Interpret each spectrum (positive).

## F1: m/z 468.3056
Large [over 30%] at m/z 110.0712 [C5H8N3+] / 156.0761 [C6H10N3O2+] / 468.3061 [C24H42N3O6+ precursor].
Medium [5 to 30%] at m/z 345.1791 / 422.3002 [C23H40N3O4+ (CH2O2 lost)] / 423.3013.
Small [up to 5%] at m/z 95.0594 / 109.1012 [C8H13+] / 111.0743 / 112.0868 [C5H10N3+] / 125.0962 / 135.1172 / 139.1131 / 155.1060 [C9H15O2+] / 157.0789 / 166.0872 [C9H12NO2+] / 171.1020 / 180.1019 [C10H14NO2+] / 194.1064 / 277.2135 [C13H29N2O4+] / 343.1620 / 344.1693 / 346.1823 / 404.2876 / 424.3131 [C23H42N3O4+ (CO2 lost)].
Assignment: Ion C24H42N3O6+, likely [M+H]+ of C24H41N3O6; structure open. Elutes at 5.2 min.

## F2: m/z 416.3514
Large [over 30%] at m/z 180.1018 [C10H14NO2+] / 416.3498 [C27H46NO2+ precursor].
Medium [5 to 30%] at m/z 108.0814 [C7H10N+] / 120.0823 [C8H10N+] / 121.0874 / 126.0888 / 127.0927 / 166.0900 / 167.0944 / 168.1011 [C9H14NO2+] / 181.1037 / 230.1296 / 238.0171 / 275.1402 / 290.1021 / 291.1013 / 292.1180 / 295.1465 / 323.1353 / 398.3371 / 403.0936 / 405.1090 / 414.2945.
Small [up to 5%] at m/z 107.0478 [C7H7O+] / 107.0832 / 124.0735 / 145.1009 [C11H13+] / 150.0884 / 210.0232 / 229.0965 / 245.1865 / 255.2112 [C19H27+] / 290.1507 / 301.1584 / 339.1371 / 343.1715.
Assignment: Ion formula C27H46NO2+; adduct and structure open. May be an in-source fragment. Elutes at 5.4 min.

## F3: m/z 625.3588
Large [over 30%] at m/z 344.1725 [C16H26NO7+] / 468.2494 / 593.3329 [C33H45N4O6+ (CH4O lost)] / 622.0289.
Medium [5 to 30%] at m/z 169.1338 [C9H17N2O+] / 180.1011 / 301.1557 [C17H21N2O3+] / 329.1485 / 343.1647 / 345.1754 / 469.2525 / 470.2572 / 594.3356 / 595.3391 / 623.0322.
Small [up to 5%] at m/z 120.0805 / 289.1537 / 450.2402 / 466.2292 / 467.2403 / 540.0071.
Assignment: Ion C34H49N4O7+, likely [M+H]+ of C34H48N4O7; structure open. Likely class: Tetrapyrroles and derivatives. Elutes at 5.4 min.

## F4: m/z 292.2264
Large [over 30%] at m/z 274.2168 [C18H28NO+ (H2O lost)] / 292.2266 [C18H30NO2+ precursor].
Medium [5 to 30%] at m/z 120.0812 [C8H10N+] / 163.1349 / 176.1434 [C12H18N+] / 246.2212 [C17H28N+ (CH2O2 lost)] / 275.2196.
Small [up to 5%] at m/z 107.0730 / 121.0890 / 134.0962 [C9H12N+] / 190.1569 / 247.2245.
Assignment: Ion C18H30NO2+, likely [M+H]+ of C18H29NO2; structure open. Elutes at 5.4 min.

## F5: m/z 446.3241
Large [over 30%] at m/z 428.3140 [C27H42NO3+ (H2O lost)] / 430.3296.
Medium [5 to 30%] at m/z 128.0703 [C6H10NO2+] / 271.2037 [C19H27O+] / 429.3163 / 431.3326.
Small [up to 5%] at m/z 156.1007 / 161.1308 / 255.2091 / 273.2180.
Assignment: Ion formula C27H44NO4+; adduct and structure open. Elutes at 5.7 min.

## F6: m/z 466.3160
Large [over 30%] at m/z 111.0563 / 125.0921 / 157.0569 / 159.1156 [C12H15+] / 161.1307 / 166.0857 [C9H12NO2+] / 168.1024 [C9H14NO2+] / 169.0993 / 180.1008 [C10H14NO2+] / 209.1303 / 213.1623 [C16H21+] / 225.1648 [C17H21+] / 227.1408 / 229.1544 / 251.1780 [C19H23+] / 265.1900 / 319.2394 [C24H31+] / 335.2307 / 337.2512 [C24H33O+] / 345.1779 / 412.2824 / 413.2961.
Medium [5 to 30%] at m/z 107.0862 [C8H11+] / 110.0707 / 152.0555 [C4H10NO5+] / 159.0907 / 171.1146 / 183.1136 / 185.1328 [C14H17+] / 200.1535 / 201.1652 [C15H21+] / 213.1205 / 237.1599 / 263.1788 / 324.1369 / 345.1420.
Assignment: Ion formula C26H44NO6+; adduct and structure open. Likely class: Steroids and steroid derivatives. Elutes at 5.9 min.

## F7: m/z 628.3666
Large [over 30%] at m/z 337.2516 [C24H33O+] / 412.2840.
Medium [5 to 30%] at m/z 158.0796 / 209.1309 [C16H17+] / 213.1617 / 227.1419 [C16H19O+] / 319.2415 [C24H31+] / 338.2550 / 413.2871 / 414.2930 / 430.2944 [C26H40NO4+] / 431.2975.
Small [up to 5%] at m/z 199.1477 / 227.1782 / 320.2446 / 448.3037.
Assignment: Ion C32H54NO11+, likely [M+H]+ of C32H53NO11; structure open. Likely class: Steroids and steroid derivatives. Elutes at 5.9 min.
Ranked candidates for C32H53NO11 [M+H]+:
- 18% CC(CCC(=O)NCC(=O)O)C1CCC2C3C(O)CC4CC(OC5OC(CO)C(O)C(O)C5O)CCC4(C)C3CC(O)C12C (in silico)
- 82% not listed

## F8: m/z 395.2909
Large [over 30%] at m/z 123.1146 / 147.0796 [C10H11O+] / 151.0742 [C9H11O2+] / 161.0961 [C11H13O+] / 163.0757 [C10H11O2+] / 175.0749 [C11H11O2+] / 175.1116 [C12H15O+] / 203.1052 / 245.1891 / 255.1746 / 273.1841 [C13H25N2O4+] / 330.2420 [C21H32NO2+ (CH7NO2 lost)] / 359.2698 [C22H35N2O2+ (2 H2O lost)] / 360.2557 [C22H34NO3+ (H2O + NH3 lost)] / 377.2791 [C22H37N2O3+ (H2O lost)].
Medium [5 to 30%] at m/z 109.1006 [C8H13+] / 119.0866 [C9H11+] / 129.0688 [C10H9+] / 135.0810 [C9H11O+] / 143.0832 [C6H11N2O2+] / 145.1011 [C11H13+] / 149.0588 [C9H9O2+] / 157.1004 [C12H13+] / 165.0897 [C10H13O2+] / 168.1009 [C9H14NO2+] / 171.1159 [C13H15+] / 173.0951 [C12H13O+] / 180.1039 [C10H14NO2+] / 185.0952 [C13H13O+] / 189.0901 [C12H13O2+] / 189.1246 [C8H17N2O3+] / 204.1047 [C12H14NO2+] / 227.1786 / 331.2447 / 342.2438 [C22H32NO2+ (2 H2O + NH3 lost)] / 378.2839.
Assignment: Level 4: C22H39N2O4+. Elutes at 6.3 min.

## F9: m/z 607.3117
Large [over 30%] at m/z 148.0752 [C9H10NO+] / 166.0859 [C9H12NO2+] / 168.1016 [C9H14NO2+] / 180.1015 [C10H14NO2+].
Medium [5 to 30%] at m/z 124.0749 [C7H10NO+] / 126.0908 [C7H12NO+] / 134.0960 [C9H12N+] / 149.0809 / 167.0914 / 210.1189 / 231.1479 / 259.1806 [C16H23N2O+] / 273.1608 [C16H21N2O2+] / 274.1557 [C15H20N3O2+] / 275.1732 / 287.1358 [C11H19N4O5+] / 291.1686 / 292.1727 / 293.1848 / 294.1868 [C20H24NO+] / 301.1227 [C21H17O2+] / 301.1543 / 302.1583 / 303.1338 / 303.1688 / 315.0490 / 335.1621 / 341.1504 [C19H21N2O4+] / 345.1437 / 409.1904 [C22H25N4O4+] / 411.1985 [C28H27O3+] / 412.2002 / 429.2178 / 480.1261 / 482.2313 / 484.2397.
Assignment: Ion C33H43N4O7+, likely [M+H]+ of C33H42N4O7; structure open. Likely class: Tetrapyrroles and derivatives. Elutes at 6.4 min.

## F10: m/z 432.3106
Large [over 30%] at m/z 107.0860 [C8H11+] / 123.1168 [C9H15+] / 133.0990 / 140.1067 [C8H14NO+] / 145.1010 [C11H13+] / 147.1155 [C11H15+] / 149.1306 / 159.1201 / 161.1320 [C12H17+] / 168.1016 [C9H14NO2+] / 175.1498 [C13H19+] / 180.1004 [C10H14NO2+] / 185.1334 [C14H17+] / 201.1615 / 213.1621 [C16H21+] / 215.1802 [C16H23+] / 227.1777 [C17H23+] / 255.2125 [C19H27+] / 256.2147 / 273.2223 [C19H29O+] / 339.2652 [C24H35O+ (C2H7NO3 lost)] / 412.3158 / 414.2995 [C26H40NO3+ (H2O lost)] / 414.3376 / 430.3281.
Medium [5 to 30%] at m/z 109.1009 [C8H13+] / 150.0907 [C9H12NO+] / 156.0771 / 163.1166 / 189.1661 [C14H21+] / 195.1205 / 199.1483 [C15H19+] / 254.2016 / 321.2548 [C24H33+] / 379.3000 / 413.3024.
Assignment: Ion formula C26H42NO4+; adduct and structure open. Elutes at 6.5 min.

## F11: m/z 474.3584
Large [over 30%] at m/z 273.2227 [C19H29O+] / 414.3377 [C27H44NO2+ (C2H4O2 lost)] / 474.3557 [C29H48NO4+ precursor].
Medium [5 to 30%] at m/z 109.1015 [C8H13+] / 119.0856 [C9H11+] / 131.0846 [C10H11+] / 133.1011 [C10H13+] / 135.0786 / 135.1159 [C10H15+] / 140.1074 [C8H14NO+] / 147.1154 [C11H15+] / 149.0957 [C10H13O+] / 150.0950 / 151.0730 / 159.1173 [C12H15+] / 161.1313 [C12H17+] / 163.1132 [C11H15O+] / 164.1209 / 168.1017 [C9H14NO2+] / 173.1306 / 180.1022 [C10H14NO2+] / 187.1498 [C14H19+] / 203.1760 / 215.1788 [C16H23+] / 255.2120 [C19H27+] / 274.2259 / 296.2487 / 304.2624 [C20H34NO+] / 385.3122 [C26H41O2+ (C3H7NO2 lost)] / 396.3224 / 415.3386 / 416.3424 / 440.2694 / 456.3477 [C29H46NO3+ (H2O lost)] / 471.3260 / 472.3433.
Assignment: Ion formula C29H48NO4+; adduct and structure open. Likely class: Steroids and steroid derivatives. Elutes at 6.8 min.

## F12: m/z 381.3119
Large [over 30%] at m/z 151.0751 [C9H11O2+] / 163.0755 [C10H11O2+] / 275.2022 / 292.2290 [C18H30NO2+ (C4H11NO lost)] / 346.2753 [C22H36NO2+ (H2O + NH3 lost)] / 363.3001 [C22H39N2O2+ (H2O lost)].
Medium [5 to 30%] at m/z 93.0679 / 109.1014 [C8H13+] / 131.0862 [C10H11+] / 133.0647 [C9H9O+] / 133.1006 [C10H13+] / 135.0802 [C9H11O+] / 143.0879 / 145.0647 [C10H9O+] / 145.1026 [C11H13+] / 147.0798 [C10H11O+] / 159.0812 [C11H11O+] / 163.1109 [C11H15O+] / 165.0924 [C10H13O2+] / 166.0869 [C9H12NO2+] / 173.1314 [C13H17+] / 175.1143 / 177.1314 / 178.0843 / 180.1013 [C10H14NO2+] / 189.1256 [C8H17N2O3+] / 191.1085 [C12H15O2+] / 205.1172 / 247.2039 / 249.2182 [C12H29N2O3+] / 257.1895 [C13H25N2O3+] / 276.2033 / 293.2303 / 345.2904 [C22H37N2O+ (2 H2O lost)] / 347.2786 / 364.3022.
Assignment: Ion formula probably C22H41N2O3+. Elutes at 6.9 min.

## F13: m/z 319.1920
Large [over 30%] at m/z 165.0919 [C10H13O2+] / 203.1076 [C13H15O2+].
Medium [5 to 30%] at m/z 97.0998 [C7H13+] / 119.0842 [C9H11+] / 122.0741 / 123.0840 / 128.0632 / 135.0788 / 137.0953 [C9H13O+] / 143.0838 / 145.0992 / 149.0947 [C10H13O+] / 163.0777 / 163.1133 [C11H15O+] / 166.0937 / 173.0969 [C12H13O+] / 175.0800 / 175.1121 [C12H15O+] / 176.0809 / 177.0931 [C11H13O2+] / 187.1122 [C13H15O+] / 188.0835 / 189.0920 [C12H13O2+] / 189.1265 [C13H17O+] / 191.1061 [C12H15O2+] / 194.1231 / 199.1133 [C14H15O+] / 204.1099 / 205.1217 [C13H17O2+] / 207.1218 / 215.1042 / 217.1181 / 229.1236 [C15H17O2+ (C4H10O2 lost)] / 256.1781 / 257.1548 [C17H21O2+ (C2H6O2 lost)] / 258.1577.
Assignment: Ion C19H27O4+, likely [M+H]+ of C19H26O4; structure open. Elutes at 7.0 min.

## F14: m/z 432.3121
Large [over 30%] at m/z 107.0861 [C8H11+] / 109.1001 [C8H13+] / 121.1002 [C9H13+] / 133.1008 [C10H13+] / 135.1166 [C10H15+] / 145.1012 [C11H13+] / 147.1165 [C11H15+] / 149.1317 [C11H17+] / 157.0986 / 158.0829 [C7H12NO3+] / 159.1180 [C12H15+] / 161.1327 [C12H17+] / 163.1099 / 171.1155 [C13H15+] / 173.1328 [C13H17+] / 175.1478 [C13H19+] / 177.1283 [C12H17O+] / 201.1629 [C15H21+] / 213.1622 [C16H21+] / 215.1794 [C16H23+] / 227.1783 [C17H23+] / 239.1809 [C18H23+] / 254.2044 / 255.2119 [C19H27+] / 257.1874 / 321.2590 [C24H33+] / 339.2738 / 414.3018 [C26H40NO3+ (H2O lost)] / 415.3110 / 430.3673.
Medium [5 to 30%] at m/z 105.0705 [C8H9+] / 119.0872 [C9H11+] / 189.1289 [C13H17O+] / 189.1653 [C14H21+] / 340.2707 / 412.3630.
Assignment: Ion formula C26H42NO4+; adduct and structure open. Likely class: Steroids and steroid derivatives. Elutes at 7.2 min.

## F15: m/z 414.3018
Large [over 30%] at m/z 107.0857 [C8H11+] / 109.1022 [C8H13+] / 119.0854 [C9H11+] / 133.0993 / 135.1170 [C10H15+] / 145.1006 [C11H13+] / 147.1169 [C11H15+] / 149.1335 [C11H17+] / 159.1163 [C12H15+] / 161.1320 [C12H17+] / 173.1345 [C13H17+] / 175.1085 / 175.1482 [C13H19+] / 177.1279 [C12H17O+] / 187.1482 [C14H19+] / 201.1629 [C15H21+] / 203.1772 / 215.1797 [C16H23+] / 229.1953 [C17H25+] / 239.1799 [C18H23+] / 255.2128 [C19H27+] / 357.2777 [C24H37O2+ (C2H3NO lost)] / 399.3238.
Medium [5 to 30%] at m/z 105.0707 [C8H9+] / 129.0681 / 131.0864 [C10H11+] / 134.1031 / 143.0848 [C11H11+] / 151.1108 [C10H15O+] / 211.1490 [C16H19+] / 213.1641 [C16H21+] / 227.1833 / 339.2715 [C24H35O+ (C2H5NO2 lost)] / 381.3153 / 412.3161 / 414.3011 [C26H40NO3+ precursor].
Assignment: Ion formula C26H40NO3+; adduct and structure open. Likely class: Steroids and steroid derivatives. May be an in-source fragment. Elutes at 7.2 min.

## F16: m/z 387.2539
Large [over 30%] at m/z 97.0644 [C6H9O+] / 109.0642 [C7H9O+] / 133.1019 [C10H13+] / 145.1010 [C11H13+] / 159.1167 [C12H15+] / 163.1125 [C11H15O+] / 173.0977 [C12H13O+] / 177.1268 [C12H17O+] / 183.1165 [C14H15+] / 197.1320 [C15H17+] / 199.1482 [C15H19+] / 209.1329 [C16H17+] / 213.1624 [C16H21+] / 227.1797 [C17H23+] / 305.2241 [C23H29+ (CH6O4 lost)] / 323.2372 [C23H31O+ (CH2O2 + H2O lost)] / 333.2231 [C24H29O+ (3 H2O lost)] / 351.2313 [C24H31O2+ (2 H2O lost)] / 369.2439 [C24H33O3+ (H2O lost)].
Medium [5 to 30%] at m/z 105.0699 [C8H9+] / 123.0818 [C8H11O+] / 143.0869 [C11H11+] / 147.1178 [C11H15+] / 149.0972 [C10H13O+] / 169.1009 [C13H13+] / 173.1315 [C13H17+] / 175.1112 [C12H15O+] / 211.1497 [C16H19+] / 213.1280 [C15H17O+] / 215.1420 [C15H19O+] / 225.1664 [C17H21+] / 227.1459 [C16H19O+] / 237.1625 [C18H21+] / 307.2062 [C22H27O+ (C2H8O3 lost)] / 315.2107 [C24H27+ (H8O4 lost)] / 324.2402.
Assignment: Ion C24H35O4+, likely [M+H]+ of C24H34O4; structure open. Elutes at 7.3 min.
Ranked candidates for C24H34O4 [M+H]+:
- 39% 3,12-Dioxochol-4-en-24-oic Acid, CC(CCC(=O)O)C1CCC2C3CCC4=CC(=O)CCC4(C)C3CC(=O)C12C
- 61% not listed

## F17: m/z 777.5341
Large [over 30%] at m/z 325.2542 [C23H33O+] / 371.2604 [C24H35O3+].
Medium [5 to 30%] at m/z 309.2587 [C23H33+] / 326.2572 / 353.2486 [C24H33O2+] / 355.2645 [C24H35O2+] / 372.2628 / 373.2742 [C24H37O3+] / 389.2687 [C24H37O4+] / 391.2853 [C24H39O4+].
Small [up to 5%] at m/z 307.2427 / 335.2389 [C24H31O+] / 337.2526 [C24H33O+] / 354.2519 / 356.2672 / 374.2795 / 390.2737.
Assignment: Ion formula C48H73O8+; adduct and structure open. Likely class: Steroids and steroid derivatives. Elutes at 8.0 min.

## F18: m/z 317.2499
Large [over 30%] at m/z 97.0646 [C6H9O+] / 107.0851 [C8H11+] / 109.0645 [C7H9O+] / 110.0684 / 123.0793 [C8H11O+] / 135.1158 [C10H15+] / 147.1178 [C11H15+] / 256.2617 / 317.2462 [C21H33O2+ precursor].
Medium [5 to 30%] at m/z 94.0689 / 95.0868 [C7H11+] / 105.0708 [C8H9+] / 109.1026 [C8H13+] / 119.0858 [C9H11+] / 123.1179 [C9H15+] / 131.0867 [C10H11+] / 133.1003 [C10H13+] / 137.1324 / 143.0873 / 145.1015 [C11H13+] / 149.0963 [C10H13O+] / 149.1350 / 159.1164 [C12H15+] / 163.1175 / 163.1477 [C12H19+] / 171.1169 [C13H15+] / 175.1470 [C13H19+] / 177.1317 / 183.1241 / 185.1303 / 187.1471 [C14H19+] / 203.1839 / 213.1681 / 255.2152 / 279.2337 / 299.2390 [C21H31O+ (H2O lost)].
Assignment: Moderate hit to 4-pregnen-20alpha-ol-3-one, CC(O)C1CCC2C3CC=C4CC(=O)CCC4(C)C3CCC12C; C21H32O2 as [M+H]+. The formula is firmer than the structure. Elutes at 8.0 min.

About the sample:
Listed for the study as a whole: Homo sapiens, Rattus norvegicus
Mass spectrometer: maXis
Preparation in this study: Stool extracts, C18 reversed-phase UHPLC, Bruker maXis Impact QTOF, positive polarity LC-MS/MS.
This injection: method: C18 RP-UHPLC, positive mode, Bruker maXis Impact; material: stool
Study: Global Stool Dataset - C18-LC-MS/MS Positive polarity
